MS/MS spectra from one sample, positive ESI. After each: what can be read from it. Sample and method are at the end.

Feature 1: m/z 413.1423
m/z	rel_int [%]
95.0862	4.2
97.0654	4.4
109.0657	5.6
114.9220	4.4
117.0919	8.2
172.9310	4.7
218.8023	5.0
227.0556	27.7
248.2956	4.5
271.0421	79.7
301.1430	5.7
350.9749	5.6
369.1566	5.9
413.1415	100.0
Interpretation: Ion C17H26NaO10+, likely [M+Na]+ of C17H26O10; structure open. tR 191 s.
Peak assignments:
- 95.0862 C7H11+
- 97.0654 C6H9O+
- 109.0657 C7H9O+
- 117.0919 C6H13O2+
- 227.0556 C10H11O6+
- 271.0421 C9H12NaO8+
- 413.1415 C17H26NaO10+ precursor

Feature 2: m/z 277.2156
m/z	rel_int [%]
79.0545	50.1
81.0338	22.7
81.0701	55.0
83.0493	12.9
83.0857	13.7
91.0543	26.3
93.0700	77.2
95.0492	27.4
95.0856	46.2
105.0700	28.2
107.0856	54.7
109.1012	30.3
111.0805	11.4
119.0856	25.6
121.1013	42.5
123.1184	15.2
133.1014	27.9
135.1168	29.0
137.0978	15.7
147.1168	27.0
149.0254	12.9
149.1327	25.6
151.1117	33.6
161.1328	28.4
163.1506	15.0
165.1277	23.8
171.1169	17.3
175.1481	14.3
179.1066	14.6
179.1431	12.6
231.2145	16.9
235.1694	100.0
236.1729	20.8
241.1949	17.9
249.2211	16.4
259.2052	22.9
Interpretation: Level 3: C18H28O2 | [M+H]+ | FA 18:4 or isomer. Belongs to fatty acid. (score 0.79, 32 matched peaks). tR 317 s.
Peak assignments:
- 79.0545 C6H7+
- 81.0701 C6H9+
- 83.0857 C6H11+
- 91.0543 C7H7+
- 93.0700 C7H9+
- 95.0856 C7H11+
- 105.0700 C8H9+
- 107.0856 C8H11+
- 109.1012 C8H13+
- 111.0805 C7H11O+
- 119.0856 C9H11+
- 121.1013 C9H13+
- 133.1014 C10H13+
- 135.1168 C10H15+
- 147.1168 C11H15+
- 149.1327 C11H17+
- 151.1117 C10H15O+
- 161.1328 C12H17+
- 175.1481 C13H19+
- 179.1066 C11H15O2+ (loss of C7H14)
- 179.1431 C12H19O+ (loss of C6H10O)
- 235.1694 C15H23O2+ (loss of C3H6)
- 241.1949 C18H25+ (loss of 2 H2O)
- 259.2052 C18H27O+ (loss of H2O)

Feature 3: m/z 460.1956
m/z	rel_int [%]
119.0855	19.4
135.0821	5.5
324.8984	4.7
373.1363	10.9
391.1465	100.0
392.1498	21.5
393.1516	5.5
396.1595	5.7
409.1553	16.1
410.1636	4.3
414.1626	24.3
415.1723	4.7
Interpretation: Not annotated. tR 282 s.

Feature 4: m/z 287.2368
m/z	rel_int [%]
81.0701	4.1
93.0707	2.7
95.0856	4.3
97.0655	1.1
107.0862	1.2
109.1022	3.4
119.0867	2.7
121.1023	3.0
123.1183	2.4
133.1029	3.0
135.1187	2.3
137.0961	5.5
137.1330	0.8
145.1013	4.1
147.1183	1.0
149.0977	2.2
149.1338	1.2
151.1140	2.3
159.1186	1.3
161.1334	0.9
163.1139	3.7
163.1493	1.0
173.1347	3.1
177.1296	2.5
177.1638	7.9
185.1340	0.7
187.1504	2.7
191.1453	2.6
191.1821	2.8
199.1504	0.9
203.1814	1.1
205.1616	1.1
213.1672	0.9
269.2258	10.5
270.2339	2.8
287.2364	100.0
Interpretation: The ion is C20H31O+. tR 345 s.
Peak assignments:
- 81.0701 C6H9+
- 93.0707 C7H9+
- 95.0856 C7H11+
- 97.0655 C6H9O+
- 107.0862 C8H11+
- 109.1022 C8H13+
- 137.0961 C9H13O+
- 137.1330 C10H17+
- 145.1013 C11H13+
- 161.1334 C12H17+
- 177.1638 C13H21+
- 269.2258 C20H29+ (loss of H2O)
- 270.2339 C20H30+•
- 287.2364 C20H31O+ precursor

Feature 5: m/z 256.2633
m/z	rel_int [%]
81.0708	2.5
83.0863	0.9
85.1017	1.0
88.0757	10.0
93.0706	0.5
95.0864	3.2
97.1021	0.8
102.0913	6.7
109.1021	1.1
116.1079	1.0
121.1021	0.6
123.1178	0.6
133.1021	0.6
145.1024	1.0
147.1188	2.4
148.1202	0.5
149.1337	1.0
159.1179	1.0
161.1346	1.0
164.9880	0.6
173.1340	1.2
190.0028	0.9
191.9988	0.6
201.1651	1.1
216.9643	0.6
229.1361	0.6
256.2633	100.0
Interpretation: Ion C16H34NO+, likely [M+H]+ of C16H33NO; structure open. Likely class: Fatty Acyls. tR 340 s.
Peak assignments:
- 81.0708 C6H9+
- 83.0863 C6H11+
- 85.1017 C6H13+
- 88.0757 C4H10NO+
- 93.0706 C7H9+
- 95.0864 C7H11+
- 97.1021 C7H13+
- 102.0913 C5H12NO+
- 109.1021 C8H13+
- 116.1079 C6H14NO+
- 121.1021 C9H13+
- 123.1178 C9H15+
- 256.2633 C16H34NO+ precursor

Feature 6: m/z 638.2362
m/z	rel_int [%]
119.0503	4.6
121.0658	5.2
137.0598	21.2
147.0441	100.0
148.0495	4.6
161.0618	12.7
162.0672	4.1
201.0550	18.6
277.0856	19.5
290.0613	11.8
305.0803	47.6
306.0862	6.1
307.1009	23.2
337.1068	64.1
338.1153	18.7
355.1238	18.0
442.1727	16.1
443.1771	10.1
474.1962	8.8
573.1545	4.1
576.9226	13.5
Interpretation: Unassigned. tR 268 s.

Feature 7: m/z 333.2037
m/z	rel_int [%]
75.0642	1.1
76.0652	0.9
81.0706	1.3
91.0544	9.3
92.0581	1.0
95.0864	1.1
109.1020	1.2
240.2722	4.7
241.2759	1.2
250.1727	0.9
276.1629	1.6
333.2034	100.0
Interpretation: Ion C18H30NaO4+, likely [M+Na]+ of C18H30O4; structure open. tR 309 s.
Peak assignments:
- 81.0706 C6H9+
- 91.0544 C7H7+
- 95.0864 C7H11+
- 109.1020 C8H13+
- 333.2034 C18H30NaO4+ precursor

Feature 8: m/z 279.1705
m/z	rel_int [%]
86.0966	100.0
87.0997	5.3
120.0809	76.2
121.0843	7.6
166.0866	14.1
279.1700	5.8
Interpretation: Tentative: H-Leu-Phe-OH (C15H22N2O3, [M+H]+), CC(C)CC(N)C(=O)NC(Cc1ccccc1)C(=O)O, or a close isomer. Belongs to Organic acids and derivatives > Carboxylic acids and derivatives. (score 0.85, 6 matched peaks). tR 136 s.
Peak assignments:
- 86.0966 C5H12N+
- 120.0809 C8H10N+
- 166.0866 C9H12NO2+
- 279.1700 C15H23N2O3+ precursor

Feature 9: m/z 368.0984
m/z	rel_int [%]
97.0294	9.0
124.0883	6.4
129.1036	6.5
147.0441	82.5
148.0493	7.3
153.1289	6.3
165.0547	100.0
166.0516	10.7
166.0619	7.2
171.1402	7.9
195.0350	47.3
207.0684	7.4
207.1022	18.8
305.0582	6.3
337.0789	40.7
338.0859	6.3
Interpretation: The ion is C16H18NO9+. tR 153 s.
Peak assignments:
- 97.0294 C5H5O2+
- 147.0441 C9H7O2+
- 165.0547 C9H9O3+
- 207.1022 C12H15O3+
- 337.0789 C15H15NO8+•
- 338.0859 C15H16NO8+ (loss of CH2O)

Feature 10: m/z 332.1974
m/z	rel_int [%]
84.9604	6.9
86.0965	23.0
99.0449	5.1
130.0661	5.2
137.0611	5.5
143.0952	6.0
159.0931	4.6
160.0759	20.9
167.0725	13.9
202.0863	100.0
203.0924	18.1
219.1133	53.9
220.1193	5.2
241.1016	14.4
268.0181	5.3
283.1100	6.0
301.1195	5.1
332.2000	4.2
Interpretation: Ion C18H26N3O3+, likely [M+H]+ of C18H25N3O3; structure open. Likely class: Carboxylic acids and derivatives. tR 180 s.
Ranked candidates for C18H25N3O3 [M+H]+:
- 0.46 COC(=O)C(Cc1c[nH]c2ccccc12)NC(=O)C(N)CC(C)C
- 0.07 CCC(C)C(N)C(=O)NC(Cc1c[nH]c2ccccc12)C(=O)OC
- 0.47 something else
Peak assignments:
- 86.0965 C5H12N+
- 99.0449 C5H7O2+
- 130.0661 C9H8N+
- 160.0759 C10H10NO+
- 167.0725 C12H9N+•
- 202.0863 C12H12NO2+
- 219.1133 C12H15N2O2+
- 332.2000 C18H26N3O3+ precursor

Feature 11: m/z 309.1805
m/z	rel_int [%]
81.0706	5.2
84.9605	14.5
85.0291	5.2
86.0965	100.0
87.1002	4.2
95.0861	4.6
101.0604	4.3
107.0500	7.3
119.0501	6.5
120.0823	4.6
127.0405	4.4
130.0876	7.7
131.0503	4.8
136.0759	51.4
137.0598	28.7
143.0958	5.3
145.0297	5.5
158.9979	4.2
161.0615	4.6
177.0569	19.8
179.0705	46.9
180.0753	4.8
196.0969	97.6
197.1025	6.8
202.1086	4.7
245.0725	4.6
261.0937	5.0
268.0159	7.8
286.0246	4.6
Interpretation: Ion C16H25N2O4+, likely [M+H]+ of C16H24N2O4; structure open. Likely class: Carboxylic acids and derivatives. tR 137 s.
Ranked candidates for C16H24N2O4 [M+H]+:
- 0.30 COC(=O)C(Cc1ccc(O)cc1)NC(=O)C(N)CC(C)C
- 0.70 something else
Peak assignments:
- 81.0706 C6H9+
- 85.0291 C4H5O2+
- 86.0965 C5H12N+
- 95.0861 C7H11+
- 101.0604 C5H9O2+
- 107.0500 C7H7O+
- 119.0501 C8H7O+
- 136.0759 C8H10NO+
- 137.0598 C8H9O2+
- 177.0569 C13H7N+•
- 179.0705 C10H11O3+
- 196.0969 C10H14NO3+

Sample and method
Species: Zea mays with Bacillus subtilis
MS platform: Q-Exactive
Preparation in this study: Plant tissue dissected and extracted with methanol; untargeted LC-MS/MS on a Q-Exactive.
Treatment: Bacillus subtilis inoculation
Material: corn plant tissue
Extract: methanol
Project: Corn-Bacillus Interaction V
Repository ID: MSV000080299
